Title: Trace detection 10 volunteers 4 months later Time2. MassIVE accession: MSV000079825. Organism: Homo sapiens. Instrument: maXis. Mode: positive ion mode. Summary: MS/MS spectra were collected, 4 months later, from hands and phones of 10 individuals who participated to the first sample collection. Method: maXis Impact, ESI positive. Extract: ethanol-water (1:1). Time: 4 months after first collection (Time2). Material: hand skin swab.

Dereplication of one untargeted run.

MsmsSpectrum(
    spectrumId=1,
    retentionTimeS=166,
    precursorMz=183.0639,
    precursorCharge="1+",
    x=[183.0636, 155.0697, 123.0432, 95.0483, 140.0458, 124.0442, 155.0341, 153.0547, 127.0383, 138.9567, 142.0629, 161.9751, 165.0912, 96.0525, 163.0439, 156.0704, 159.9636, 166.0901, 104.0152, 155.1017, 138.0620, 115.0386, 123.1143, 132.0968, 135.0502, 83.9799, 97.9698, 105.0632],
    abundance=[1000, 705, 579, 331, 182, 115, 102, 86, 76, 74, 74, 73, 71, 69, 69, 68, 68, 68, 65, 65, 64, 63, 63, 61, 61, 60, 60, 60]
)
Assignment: The ion is C9H11O4+.
Ranked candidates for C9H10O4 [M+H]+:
Syringaldehyde, COc1cc(C=O)cc(OC)c1O: 35%
CC(=O)OC1=CC2OC(C1)C1OC21: 6%
2-hydroxy-3,4-dimethoxybenzaldehyde, COc1ccc(C=O)c(O)c1OC: 3%
other: 56%
Peaks:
183.0636: C9H11O4+ precursor
155.0697: C8H11O3+ (loss of CO)
155.0341: C7H7O4+ (loss of C2H4)
153.0547: C8H9O3+ (loss of CH2O)
127.0383: C6H7O3+ (loss of C3H4O)
123.0432: C7H7O2+ (loss of C2H4O2)
115.0386: C5H7O3+ (loss of C4H4O)
95.0483: C6H7O+ (loss of C3H4O3)

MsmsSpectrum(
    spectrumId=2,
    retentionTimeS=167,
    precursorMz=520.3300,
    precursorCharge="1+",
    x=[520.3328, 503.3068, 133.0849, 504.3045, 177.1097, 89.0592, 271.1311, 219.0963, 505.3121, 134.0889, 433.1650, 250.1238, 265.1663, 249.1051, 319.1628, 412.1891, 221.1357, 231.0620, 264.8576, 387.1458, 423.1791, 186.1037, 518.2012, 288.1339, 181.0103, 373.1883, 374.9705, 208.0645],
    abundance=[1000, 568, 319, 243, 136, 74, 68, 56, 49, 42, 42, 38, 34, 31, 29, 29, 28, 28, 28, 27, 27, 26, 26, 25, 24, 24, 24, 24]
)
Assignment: The ion is C22H50NO12+.
Peaks:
520.3328: C22H50NO12+ precursor
504.3045: C21H46NO12+ (loss of CH4)
503.3068: C22H47O12+ (loss of NH3)
271.1311: C17H19O3+
265.1663: C12H25O6+
250.1238: C17H16NO+
221.1357: C10H21O5+
133.0849: C6H13O3+
89.0592: C4H9O2+

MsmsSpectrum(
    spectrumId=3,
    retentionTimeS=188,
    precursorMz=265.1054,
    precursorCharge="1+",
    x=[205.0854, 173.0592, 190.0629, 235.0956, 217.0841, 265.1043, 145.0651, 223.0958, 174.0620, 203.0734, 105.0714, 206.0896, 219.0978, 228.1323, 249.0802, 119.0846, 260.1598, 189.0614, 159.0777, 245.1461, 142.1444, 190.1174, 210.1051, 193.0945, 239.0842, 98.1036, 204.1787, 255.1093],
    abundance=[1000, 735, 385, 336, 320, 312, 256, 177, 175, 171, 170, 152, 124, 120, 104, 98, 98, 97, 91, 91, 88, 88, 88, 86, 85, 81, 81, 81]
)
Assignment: The ion is C14H17O5+. Possibly formed in the source.
Peaks:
265.1043: C14H17O5+ precursor
235.0956: C13H15O4+ (loss of CH2O)
223.0958: C12H15O4+ (loss of C2H2O)
217.0841: C13H13O3+ (loss of CH4O2)
205.0854: C12H13O3+ (loss of C2H4O2)
173.0592: C11H9O2+ (loss of C3H8O3)
145.0651: C10H9O+
119.0846: C9H11+
105.0714: C8H9+

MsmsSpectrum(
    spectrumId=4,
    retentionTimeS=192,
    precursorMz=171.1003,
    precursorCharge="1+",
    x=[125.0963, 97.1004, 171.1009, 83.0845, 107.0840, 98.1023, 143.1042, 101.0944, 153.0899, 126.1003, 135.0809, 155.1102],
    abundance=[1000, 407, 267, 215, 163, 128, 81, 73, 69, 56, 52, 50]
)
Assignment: The ion is C9H15O3+.
Ranked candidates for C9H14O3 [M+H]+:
3-butyl-3-methyloxolane-2,5-dione, CCCCC1(C)CC(=O)OC1=O: 5%
3,3,4,4-tetramethyloxane-2,6-dione, CC1(C)CC(=O)OC(=O)C1(C)C: 5%
3-methyl-3-propyloxane-2,6-dione, CCCC1(C)CCC(=O)OC1=O: 3%
other: 87%
Peaks:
171.1009: C9H15O3+ precursor
153.0899: C9H13O2+ (loss of H2O)
135.0809: C9H11O+ (loss of 2 H2O)
125.0963: C8H13O+ (loss of CH2O2)
107.0840: C8H11+ (loss of CH2O2 + H2O)
101.0944: C6H13O+ (loss of C3H2O2)
97.1004: C7H13+ (loss of C2H2O3)
83.0845: C6H11+ (loss of C3H4O3)

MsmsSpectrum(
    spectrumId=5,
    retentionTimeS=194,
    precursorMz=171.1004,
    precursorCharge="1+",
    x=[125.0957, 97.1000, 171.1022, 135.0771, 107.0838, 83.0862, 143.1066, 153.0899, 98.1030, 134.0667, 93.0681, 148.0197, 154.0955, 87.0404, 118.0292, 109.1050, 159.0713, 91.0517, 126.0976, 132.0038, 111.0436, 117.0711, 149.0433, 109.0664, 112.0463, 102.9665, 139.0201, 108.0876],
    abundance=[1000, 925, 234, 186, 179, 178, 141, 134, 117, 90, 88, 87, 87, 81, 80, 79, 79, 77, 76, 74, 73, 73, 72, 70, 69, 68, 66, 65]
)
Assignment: The ion is C9H15O3+.
Ranked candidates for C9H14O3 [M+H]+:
3-butyl-3-methyloxolane-2,5-dione, CCCCC1(C)CC(=O)OC1=O: 5%
3,3,4,4-tetramethyloxane-2,6-dione, CC1(C)CC(=O)OC(=O)C1(C)C: 5%
3-methyl-3-propyloxane-2,6-dione, CCCC1(C)CCC(=O)OC1=O: 3%
other: 87%
Peaks:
171.1022: C9H15O3+ precursor
153.0899: C9H13O2+ (loss of H2O)
143.1066: C8H15O2+ (loss of CO)
125.0957: C8H13O+ (loss of CH2O2)
117.0711: C9H9+ (loss of 3 H2O)
111.0436: C6H7O2+ (loss of C3H8O)
109.0664: C7H9O+ (loss of C2H6O2)
107.0838: C8H11+ (loss of CH2O2 + H2O)
97.1000: C7H13+ (loss of C2H2O3)
93.0681: C7H9+ (loss of C2H6O3)
83.0862: C6H11+ (loss of C3H4O3)

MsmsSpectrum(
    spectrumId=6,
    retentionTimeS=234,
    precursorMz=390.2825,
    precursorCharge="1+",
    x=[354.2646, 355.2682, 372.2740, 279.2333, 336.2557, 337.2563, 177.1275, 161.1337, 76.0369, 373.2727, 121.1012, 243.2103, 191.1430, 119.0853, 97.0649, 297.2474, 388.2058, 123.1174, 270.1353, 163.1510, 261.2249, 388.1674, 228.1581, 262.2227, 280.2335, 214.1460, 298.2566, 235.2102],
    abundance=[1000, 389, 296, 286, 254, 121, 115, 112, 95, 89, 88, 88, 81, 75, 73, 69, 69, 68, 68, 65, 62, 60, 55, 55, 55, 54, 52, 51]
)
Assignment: Likely formula C20H39NO6 ([M+H]+, ion C20H40NO6+). Likely class: Carboxylic acids and derivatives.
Ranked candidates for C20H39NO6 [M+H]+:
O=C(O)CNC(=O)CCCCCCCC(O)C(O)CCCCCCCCO (in silico): 15%
CCCCCCC(O)CC(O)C(O)CCCCCCCC(=O)NCC(=O)O (in silico): 3%
other: 82%
Peaks:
372.2740: C20H38NO5+ (loss of H2O)
354.2646: C20H36NO4+ (loss of 2 H2O)
336.2557: C20H34NO3+ (loss of 3 H2O)
279.2333: C18H31O2+
243.2103: C18H27+
228.1581: C12H22NO3+
214.1460: C11H20NO3+
191.1430: C13H19O+
177.1275: C12H17O+
161.1337: C12H17+
123.1174: C9H15+
121.1012: C9H13+
119.0853: C9H11+
97.0649: C6H9O+

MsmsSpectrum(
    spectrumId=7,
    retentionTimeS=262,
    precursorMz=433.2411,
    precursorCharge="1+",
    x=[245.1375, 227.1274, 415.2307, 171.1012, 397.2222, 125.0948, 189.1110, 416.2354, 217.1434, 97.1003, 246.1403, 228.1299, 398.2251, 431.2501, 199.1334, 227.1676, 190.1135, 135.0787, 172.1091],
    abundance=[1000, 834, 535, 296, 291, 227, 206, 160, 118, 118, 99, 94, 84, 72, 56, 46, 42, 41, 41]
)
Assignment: Best ion formula, uncertain: C21H37O9+.
Peaks:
415.2307: C21H35O8+ (loss of H2O)
397.2222: C21H33O7+ (loss of 2 H2O)
245.1375: C12H21O5+
227.1274: C12H19O4+
217.1434: C11H21O4+
199.1334: C11H19O3+
189.1110: C9H17O4+
171.1012: C9H15O3+
135.0787: C9H11O+
125.0948: C8H13O+
97.1003: C7H13+

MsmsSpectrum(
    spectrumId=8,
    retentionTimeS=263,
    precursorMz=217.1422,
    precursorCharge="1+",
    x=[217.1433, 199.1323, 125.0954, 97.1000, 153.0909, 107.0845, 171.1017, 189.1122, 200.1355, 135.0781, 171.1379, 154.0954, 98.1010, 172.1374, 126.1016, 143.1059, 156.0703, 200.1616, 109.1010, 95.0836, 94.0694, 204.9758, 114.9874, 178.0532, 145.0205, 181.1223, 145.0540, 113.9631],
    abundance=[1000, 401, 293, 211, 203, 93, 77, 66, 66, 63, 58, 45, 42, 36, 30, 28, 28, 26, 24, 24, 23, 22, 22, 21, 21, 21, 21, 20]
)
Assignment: Likely formula C11H20O4 ([M+H]+, ion C11H21O4+).
Ranked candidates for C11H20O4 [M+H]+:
azelaic acid monoethyl ester, CCOC(=O)CCCCCCCC(=O)O: 54%
Undecanedioic acid, O=C(O)CCCCCCCCCC(=O)O: 3%
other: 43%
Peaks:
217.1433: C11H21O4+ precursor
199.1323: C11H19O3+ (loss of H2O)
189.1122: C9H17O4+ (loss of C2H4)
181.1223: C11H17O2+ (loss of 2 H2O)
171.1379: C10H19O2+ (loss of CH2O2)
171.1017: C9H15O3+ (loss of C2H6O)
153.0909: C9H13O2+ (loss of C2H8O2)
143.1059: C8H15O2+ (loss of C3H6O2)
125.0954: C8H13O+ (loss of C3H8O3)
109.1010: C8H13+
107.0845: C8H11+
97.1000: C7H13+
95.0836: C7H11+

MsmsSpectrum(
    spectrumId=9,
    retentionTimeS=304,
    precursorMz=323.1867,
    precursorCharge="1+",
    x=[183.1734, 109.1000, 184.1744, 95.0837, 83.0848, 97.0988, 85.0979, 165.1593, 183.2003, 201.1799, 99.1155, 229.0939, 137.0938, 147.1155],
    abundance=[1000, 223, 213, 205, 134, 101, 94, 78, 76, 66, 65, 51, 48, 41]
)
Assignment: Likely formula C15H30O5S ([M+H]+, ion C15H31O5S+).
Ranked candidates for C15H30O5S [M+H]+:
3-dodecanoyloxypropane-1-sulfonic acid, CCCCCCCCCCCC(=O)OCCCS(=O)(=O)O: 23%
other: 77%
Peaks:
183.1734: C12H23O+
147.1155: C11H15+
109.1000: C8H13+
99.1155: C7H15+
95.0837: C7H11+
83.0848: C6H11+

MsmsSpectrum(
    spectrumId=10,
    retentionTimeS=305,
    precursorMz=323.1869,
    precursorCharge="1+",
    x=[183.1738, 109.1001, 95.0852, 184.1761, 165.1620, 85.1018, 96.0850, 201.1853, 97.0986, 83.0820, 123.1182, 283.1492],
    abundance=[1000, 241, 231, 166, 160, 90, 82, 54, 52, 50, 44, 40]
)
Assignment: Likely formula C15H30O5S ([M+H]+, ion C15H31O5S+).
Ranked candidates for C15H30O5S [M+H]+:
3-dodecanoyloxypropane-1-sulfonic acid, CCCCCCCCCCCC(=O)OCCCS(=O)(=O)O: 23%
other: 77%
Peaks:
201.1853: C12H25O2+
183.1738: C12H23O+
165.1620: C12H21+
123.1182: C9H15+
109.1001: C8H13+
95.0852: C7H11+
85.1018: C6H13+

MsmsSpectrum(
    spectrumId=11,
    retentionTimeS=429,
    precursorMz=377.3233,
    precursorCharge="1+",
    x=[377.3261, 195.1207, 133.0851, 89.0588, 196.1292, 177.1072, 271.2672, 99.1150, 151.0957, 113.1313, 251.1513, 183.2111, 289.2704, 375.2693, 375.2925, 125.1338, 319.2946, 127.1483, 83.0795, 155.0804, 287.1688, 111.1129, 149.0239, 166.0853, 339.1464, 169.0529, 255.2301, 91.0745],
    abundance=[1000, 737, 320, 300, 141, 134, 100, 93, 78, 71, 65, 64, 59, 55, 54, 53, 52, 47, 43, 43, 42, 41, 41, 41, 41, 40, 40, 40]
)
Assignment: Likely formula C21H44O5 ([M+H]+, ion C21H45O5+).
Ranked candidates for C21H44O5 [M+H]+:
2-[2-[2-(2-tridecoxyethoxy)ethoxy]ethoxy]ethanol, CCCCCCCCCCCCCOCCOCCOCCOCCO: 43%
2-[2-[2-[2-(11-methyldodecoxy)ethoxy]ethoxy]ethoxy]ethanol, CC(C)CCCCCCCCCCOCCOCCOCCOCCO: 5%
other: 52%
Peaks:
377.3261: C21H45O5+ precursor
289.2704: C17H37O3+ (loss of C4H8O2)
195.1207: C8H19O5+
183.2111: C13H27+
151.0957: C6H15O4+
127.1483: C9H19+
125.1338: C9H17+
113.1313: C8H17+
99.1150: C7H15+
91.0745: C4H11O2+

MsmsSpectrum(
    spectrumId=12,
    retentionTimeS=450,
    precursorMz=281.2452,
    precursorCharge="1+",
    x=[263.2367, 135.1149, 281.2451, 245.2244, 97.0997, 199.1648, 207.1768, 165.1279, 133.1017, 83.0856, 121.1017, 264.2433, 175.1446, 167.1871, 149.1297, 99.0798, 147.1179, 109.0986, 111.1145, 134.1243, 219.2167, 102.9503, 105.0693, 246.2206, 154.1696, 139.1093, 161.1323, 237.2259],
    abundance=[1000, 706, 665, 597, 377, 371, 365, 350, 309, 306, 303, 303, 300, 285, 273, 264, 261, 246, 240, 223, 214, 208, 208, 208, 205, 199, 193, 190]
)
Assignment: The ion is C18H33O2+.
Peaks:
281.2451: C18H33O2+ precursor
263.2367: C18H31O+ (loss of H2O)
245.2244: C18H29+ (loss of 2 H2O)
165.1279: C11H17O+
147.1179: C11H15+
135.1149: C10H15+
133.1017: C10H13+
121.1017: C9H13+
105.0693: C8H9+
99.0798: C6H11O+
97.0997: C7H13+
83.0856: C6H11+

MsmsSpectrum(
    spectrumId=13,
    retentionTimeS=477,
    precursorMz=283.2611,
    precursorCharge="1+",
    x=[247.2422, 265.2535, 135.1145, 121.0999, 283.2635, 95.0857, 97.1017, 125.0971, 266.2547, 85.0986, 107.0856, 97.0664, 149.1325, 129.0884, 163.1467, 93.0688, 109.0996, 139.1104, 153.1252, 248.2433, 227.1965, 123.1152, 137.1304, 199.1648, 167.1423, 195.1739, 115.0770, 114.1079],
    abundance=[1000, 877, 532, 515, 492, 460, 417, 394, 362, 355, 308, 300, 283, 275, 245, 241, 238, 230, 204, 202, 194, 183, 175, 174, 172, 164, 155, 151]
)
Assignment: The ion is C18H35O2+.
Peaks:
283.2635: C18H35O2+ precursor
265.2535: C18H33O+ (loss of H2O)
247.2422: C18H31+ (loss of 2 H2O)
195.1739: C13H23O+ (loss of C5H12O)
167.1423: C11H19O+
149.1325: C11H17+
139.1104: C9H15O+
137.1304: C10H17+
125.0971: C8H13O+
123.1152: C9H15+
121.0999: C9H13+
115.0770: C6H11O2+
109.0996: C8H13+
107.0856: C8H11+
97.1017: C7H13+
97.0664: C6H9O+
95.0857: C7H11+
93.0688: C7H9+

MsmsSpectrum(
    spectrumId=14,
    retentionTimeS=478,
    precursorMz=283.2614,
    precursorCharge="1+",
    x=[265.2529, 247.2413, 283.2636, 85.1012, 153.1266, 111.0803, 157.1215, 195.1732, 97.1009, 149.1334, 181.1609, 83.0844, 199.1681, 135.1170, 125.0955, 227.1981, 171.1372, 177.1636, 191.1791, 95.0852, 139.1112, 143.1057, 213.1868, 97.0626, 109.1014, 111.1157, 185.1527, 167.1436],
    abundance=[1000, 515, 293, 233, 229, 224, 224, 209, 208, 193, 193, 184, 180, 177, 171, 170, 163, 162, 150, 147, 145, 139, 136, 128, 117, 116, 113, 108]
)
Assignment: The ion is C18H35O2+.
Peaks:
283.2636: C18H35O2+ precursor
265.2529: C18H33O+ (loss of H2O)
247.2413: C18H31+ (loss of 2 H2O)
227.1981: C14H27O2+ (loss of C4H8)
213.1868: C13H25O2+ (loss of C5H10)
199.1681: C12H23O2+ (loss of C6H12)
195.1732: C13H23O+ (loss of C5H12O)
185.1527: C11H21O2+ (loss of C7H14)
171.1372: C10H19O2+
167.1436: C11H19O+
157.1215: C9H17O2+
153.1266: C10H17O+
149.1334: C11H17+
143.1057: C8H15O2+
139.1112: C9H15O+
135.1170: C10H15+
125.0955: C8H13O+
111.1157: C8H15+
111.0803: C7H11O+
109.1014: C8H13+
97.1009: C7H13+
95.0852: C7H11+
85.1012: C6H13+
83.0844: C6H11+

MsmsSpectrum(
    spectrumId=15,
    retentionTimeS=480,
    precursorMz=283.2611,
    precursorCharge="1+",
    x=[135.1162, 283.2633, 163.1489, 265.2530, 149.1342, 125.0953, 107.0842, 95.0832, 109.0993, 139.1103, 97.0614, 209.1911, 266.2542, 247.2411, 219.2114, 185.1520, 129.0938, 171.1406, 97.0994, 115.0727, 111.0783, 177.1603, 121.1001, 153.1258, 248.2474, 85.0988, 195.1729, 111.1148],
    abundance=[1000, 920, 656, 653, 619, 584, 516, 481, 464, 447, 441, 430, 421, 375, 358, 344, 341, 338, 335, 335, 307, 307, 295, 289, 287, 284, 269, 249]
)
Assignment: The ion is C18H35O2+. Possibly formed in the source.
Peaks:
283.2633: C18H35O2+ precursor
265.2530: C18H33O+ (loss of H2O)
247.2411: C18H31+ (loss of 2 H2O)
219.2114: C16H27+ (loss of C2H8O2)
209.1911: C14H25O+ (loss of C4H10O)
195.1729: C13H23O+ (loss of C5H12O)
185.1520: C11H21O2+ (loss of C7H14)
153.1258: C10H17O+
149.1342: C11H17+
139.1103: C9H15O+
135.1162: C10H15+
125.0953: C8H13O+
121.1001: C9H13+
109.0993: C8H13+
107.0842: C8H11+
97.0994: C7H13+
